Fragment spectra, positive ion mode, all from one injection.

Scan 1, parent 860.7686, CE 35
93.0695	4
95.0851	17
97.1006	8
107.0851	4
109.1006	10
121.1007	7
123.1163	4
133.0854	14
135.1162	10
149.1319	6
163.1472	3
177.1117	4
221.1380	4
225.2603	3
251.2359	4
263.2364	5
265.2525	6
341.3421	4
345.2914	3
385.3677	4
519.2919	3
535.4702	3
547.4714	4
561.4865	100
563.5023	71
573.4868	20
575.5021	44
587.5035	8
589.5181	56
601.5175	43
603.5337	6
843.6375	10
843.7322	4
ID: triacylglycerol; TG 51:3; C54H98O6; [M+NH4]+. Observed at 12.1 min.
Peak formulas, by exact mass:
- 95.0851 = C7H11+
- 97.1006 = C7H13+
- 107.0851 = C8H11+
- 109.1006 = C8H13+
- 121.1007 = C9H13+
- 123.1163 = C9H15+
- 135.1162 = C10H15+
- 149.1319 = C11H17+
- 263.2364 = C18H31O+
- 265.2525 = C18H33O+
- 385.3677 = C24H49O3+
- 561.4865 = C36H65O4+
- 563.5023 = C36H67O4+
- 573.4868 = C37H65O4+
- 575.5021 = C37H67O4+
- 587.5035 = C38H67O4+
- 589.5181 = C38H69O4+
- 601.5175 = C39H69O4+
- 603.5337 = C39H71O4+

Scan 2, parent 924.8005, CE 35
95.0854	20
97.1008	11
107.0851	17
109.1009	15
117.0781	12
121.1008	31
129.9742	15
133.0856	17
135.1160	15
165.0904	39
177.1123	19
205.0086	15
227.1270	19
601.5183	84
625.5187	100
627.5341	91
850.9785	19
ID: C59H106NO6+; most likely C59H102O6 as [M+NH4]+. No structure assigned. Class: Glycerolipids. (p = 0.97). Observed at 12.1 min.
Peak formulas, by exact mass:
- 95.0854 = C7H11+
- 97.1008 = C7H13+
- 107.0851 = C8H11+
- 109.1009 = C8H13+
- 121.1008 = C9H13+
- 135.1160 = C10H15+
- 165.0904 = C10H13O2+
- 227.1270 = C12H19O4+
- 601.5183 = C39H69O4+
- 625.5187 = C41H69O4+
- 627.5341 = C41H71O4+

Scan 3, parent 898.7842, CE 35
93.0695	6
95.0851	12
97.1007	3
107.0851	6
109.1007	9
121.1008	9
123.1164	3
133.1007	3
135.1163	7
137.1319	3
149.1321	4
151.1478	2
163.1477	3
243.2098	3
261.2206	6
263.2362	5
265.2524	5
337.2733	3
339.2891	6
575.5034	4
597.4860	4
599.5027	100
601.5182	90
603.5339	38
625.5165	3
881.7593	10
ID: Lipid: TG 54:5 (C57H100O6, [M+NH4]+). Observed at 12.1 min.
Peak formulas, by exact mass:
- 93.0695 = C7H9+
- 95.0851 = C7H11+
- 107.0851 = C8H11+
- 109.1007 = C8H13+
- 121.1008 = C9H13+
- 135.1163 = C10H15+
- 261.2206 = C18H29O+
- 263.2362 = C18H31O+
- 265.2524 = C18H33O+
- 339.2891 = C21H39O3+
- 599.5027 = C39H67O4+
- 601.5182 = C39H69O4+
- 603.5339 = C39H71O4+
- 881.7593 = C57H101O6+ loss of NH3

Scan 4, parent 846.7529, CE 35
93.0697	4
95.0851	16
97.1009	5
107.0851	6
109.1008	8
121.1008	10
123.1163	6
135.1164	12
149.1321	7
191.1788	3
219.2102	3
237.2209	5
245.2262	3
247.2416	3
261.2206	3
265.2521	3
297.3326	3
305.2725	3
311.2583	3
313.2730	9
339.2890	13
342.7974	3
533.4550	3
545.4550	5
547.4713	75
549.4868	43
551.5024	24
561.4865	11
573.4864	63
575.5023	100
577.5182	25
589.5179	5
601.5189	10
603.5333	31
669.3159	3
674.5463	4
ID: C53H100NO6+; most likely C53H96O6 as [M+NH4]+. No structure assigned. (p = 0.95). Observed at 12.1 min.
Peak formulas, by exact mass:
- 93.0697 = C7H9+
- 95.0851 = C7H11+
- 97.1009 = C7H13+
- 107.0851 = C8H11+
- 109.1008 = C8H13+
- 121.1008 = C9H13+
- 123.1163 = C9H15+
- 135.1164 = C10H15+
- 149.1321 = C11H17+
- 237.2209 = C16H29O+
- 313.2730 = C19H37O3+
- 339.2890 = C21H39O3+
- 545.4550 = C35H61O4+
- 547.4713 = C35H63O4+
- 549.4868 = C35H65O4+
- 551.5024 = C35H67O4+
- 561.4865 = C36H65O4+
- 573.4864 = C37H65O4+
- 575.5023 = C37H67O4+
- 577.5182 = C37H69O4+
- 589.5179 = C38H69O4+
- 601.5189 = C39H69O4+
- 603.5333 = C39H71O4+

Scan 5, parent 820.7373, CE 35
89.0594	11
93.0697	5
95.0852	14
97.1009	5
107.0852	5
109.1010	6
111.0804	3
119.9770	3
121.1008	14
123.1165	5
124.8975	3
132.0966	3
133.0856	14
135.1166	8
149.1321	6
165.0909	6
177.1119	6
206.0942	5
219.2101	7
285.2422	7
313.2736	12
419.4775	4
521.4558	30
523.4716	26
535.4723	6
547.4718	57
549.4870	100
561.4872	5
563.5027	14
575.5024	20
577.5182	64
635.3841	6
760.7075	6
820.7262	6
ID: Lipid: TG 48:2 (C51H94O6, [M+NH4]+). Observed at 12.1 min.
Peak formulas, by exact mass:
- 93.0697 = C7H9+
- 95.0852 = C7H11+
- 97.1009 = C7H13+
- 107.0852 = C8H11+
- 109.1010 = C8H13+
- 121.1008 = C9H13+
- 123.1165 = C9H15+
- 135.1166 = C10H15+
- 149.1321 = C11H17+
- 165.0909 = C10H13O2+
- 219.2101 = C16H27+
- 285.2422 = C17H33O3+
- 313.2736 = C19H37O3+
- 521.4558 = C33H61O4+
- 523.4716 = C33H63O4+
- 535.4723 = C34H63O4+
- 547.4718 = C35H63O4+
- 549.4870 = C35H65O4+
- 561.4872 = C36H65O4+
- 563.5027 = C36H67O4+
- 575.5024 = C37H67O4+
- 577.5182 = C37H69O4+

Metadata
Organism or sample type: Homo sapiens
Mass spectrometer: Obitrap ID-X Tribrid
Study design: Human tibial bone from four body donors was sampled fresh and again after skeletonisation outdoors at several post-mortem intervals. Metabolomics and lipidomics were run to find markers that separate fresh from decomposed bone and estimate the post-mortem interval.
Run details: decomposition stage: Skeletonised; time: 219 days post-mortem; clinical group: deceased body donor; material: tibial bone; method: reversed-phase C18, positive ESI, lipidomics
Title: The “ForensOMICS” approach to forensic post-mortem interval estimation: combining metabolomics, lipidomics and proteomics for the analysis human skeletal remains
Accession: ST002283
